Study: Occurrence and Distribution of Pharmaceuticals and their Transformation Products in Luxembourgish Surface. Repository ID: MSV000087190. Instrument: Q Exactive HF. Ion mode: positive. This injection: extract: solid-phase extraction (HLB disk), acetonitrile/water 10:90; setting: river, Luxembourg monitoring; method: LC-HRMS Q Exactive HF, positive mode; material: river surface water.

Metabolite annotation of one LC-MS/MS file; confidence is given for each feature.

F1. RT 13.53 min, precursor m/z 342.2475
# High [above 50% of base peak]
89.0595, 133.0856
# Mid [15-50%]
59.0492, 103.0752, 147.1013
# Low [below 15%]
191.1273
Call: Ion C15H36NO7+, likely [M+NH4]+ of C15H32O7; structure open.
Chance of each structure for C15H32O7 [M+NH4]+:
  CC(CO)OCC(C)OCC(C)OCCOCCOCCO (in silico) 6%
  CC(O)COC(C)COC(C)COCCOCCOCCO (in silico) 6%
  CCOCCOCCOCCOCCOCCOCCOC 6%
  not listed 82%
Peak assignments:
  147.1013 = C7H15O3+
  133.0856 = C6H13O3+
  103.0752 = C5H11O2+
  89.0595 = C4H9O2+
  59.0492 = C3H7O+

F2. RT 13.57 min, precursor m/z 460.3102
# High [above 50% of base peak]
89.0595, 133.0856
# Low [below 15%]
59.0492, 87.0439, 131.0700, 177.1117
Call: Ion C20H46NO10+, likely [M+NH4]+ of C20H42O10; structure open.
Chance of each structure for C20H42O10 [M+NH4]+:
  CC(O)COC(C)COCCOCCOCCOCCOCCOCCOCCO (in silico) 9%
  CC(CO)OCC(C)OCCOCCOCCOCCOCCOCCOCCO (in silico) 6%
  not listed 85%
Peak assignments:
  177.1117 = C8H17O4+
  133.0856 = C6H13O3+
  131.0700 = C6H11O3+
  89.0595 = C4H9O2+
  87.0439 = C4H7O2+
  59.0492 = C3H7O+

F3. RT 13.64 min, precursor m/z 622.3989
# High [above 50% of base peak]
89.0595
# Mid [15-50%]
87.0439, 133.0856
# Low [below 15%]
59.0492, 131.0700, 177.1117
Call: Ion C27H60NO14+, likely [M+NH4]+ of C27H56O14; structure open.
Chance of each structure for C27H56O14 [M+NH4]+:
  COCCOCCOCCOCCOCCOCCOCCOCCOCCOCCOCCOCCOCCO 30%
  CC(O)COCCOCCOCCOCCOCCOCCOCCOCCOCCOCCOCCOCCO (in silico) 4%
  not listed 66%
Peak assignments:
  177.1117 = C8H17O4+
  133.0856 = C6H13O3+
  131.0700 = C6H11O3+
  89.0595 = C4H9O2+
  87.0439 = C4H7O2+
  59.0492 = C3H7O+

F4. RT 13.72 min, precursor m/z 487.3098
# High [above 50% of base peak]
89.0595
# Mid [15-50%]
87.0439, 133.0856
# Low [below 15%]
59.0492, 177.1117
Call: Composition C22H47O11+; not identified further.
Peak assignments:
  177.1117 = C8H17O4+
  133.0856 = C6H13O3+
  89.0595 = C4H9O2+
  87.0439 = C4H7O2+
  59.0492 = C3H7O+

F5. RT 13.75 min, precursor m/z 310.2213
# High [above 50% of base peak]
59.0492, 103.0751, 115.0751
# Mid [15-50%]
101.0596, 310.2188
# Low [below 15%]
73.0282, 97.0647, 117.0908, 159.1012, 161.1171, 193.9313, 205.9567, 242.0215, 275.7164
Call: Ion C14H32NO6+, likely [M+NH4]+ of C14H28O6; structure open. Likely class: Organooxygen compounds.
Peak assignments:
  310.2188 = C14H32NO6+ precursor
  161.1171 = C8H17O3+
  159.1012 = C8H15O3+
  117.0908 = C6H13O2+
  115.0751 = C6H11O2+
  103.0751 = C5H11O2+
  101.0596 = C5H9O2+
  97.0647 = C6H9O+
  73.0282 = C3H5O2+
  59.0492 = C3H7O+

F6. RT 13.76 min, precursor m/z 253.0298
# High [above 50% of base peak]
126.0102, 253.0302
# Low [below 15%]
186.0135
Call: [M+H]+ of thiacloprid (C10H9ClN4S); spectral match. C(#N)N=C1SCCN1Cc1ccc(Cl)nc1.
Peak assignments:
  253.0302 = C10H10ClN4S+ precursor
  186.0135 = C8H9ClNS+
  126.0102 = C6H5ClN+ (piece *Cc1ccc(Cl)nc1)

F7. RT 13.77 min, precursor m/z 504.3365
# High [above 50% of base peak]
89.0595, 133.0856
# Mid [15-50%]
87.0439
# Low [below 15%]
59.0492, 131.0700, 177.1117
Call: Ion C22H50NO11+, likely [M+NH4]+ of C22H46O11; structure open.
Chance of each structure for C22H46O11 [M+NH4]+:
  CCOCCOCCOCCOCCOCCOCCOCCOCCOCCOCCO 61%
  OCCOCCOCCOCCOCCCCOCCOCCOCCOCCOCCO 3%
  not listed 36%
Peak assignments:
  177.1117 = C8H17O4+
  133.0856 = C6H13O3+
  131.0700 = C6H11O3+
  89.0595 = C4H9O2+
  87.0439 = C4H7O2+
  59.0492 = C3H7O+

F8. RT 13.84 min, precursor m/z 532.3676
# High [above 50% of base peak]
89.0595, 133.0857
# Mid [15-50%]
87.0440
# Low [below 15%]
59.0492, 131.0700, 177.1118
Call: Ion C24H54NO11+, likely [M+NH4]+ of C24H50O11; structure open. Likely class: Organooxygen compounds.
Chance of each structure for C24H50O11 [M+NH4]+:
  CC(CO)OCC(C)OCC(C)OCC(C)OCCOCCOCCOCCOCCOCCO (in silico) 8%
  CCCCOCCOCCOCCOCCOCCOCCOCCOCCOCCOCCO 8%
  CCC(C)OCCOCCOCCOCCOCCOCCOCCOCCOCCOCCO 4%
  not listed 80%
Peak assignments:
  177.1118 = C8H17O4+
  133.0857 = C6H13O3+
  131.0700 = C6H11O3+
  89.0595 = C4H9O2+
  87.0440 = C4H7O2+
  59.0492 = C3H7O+
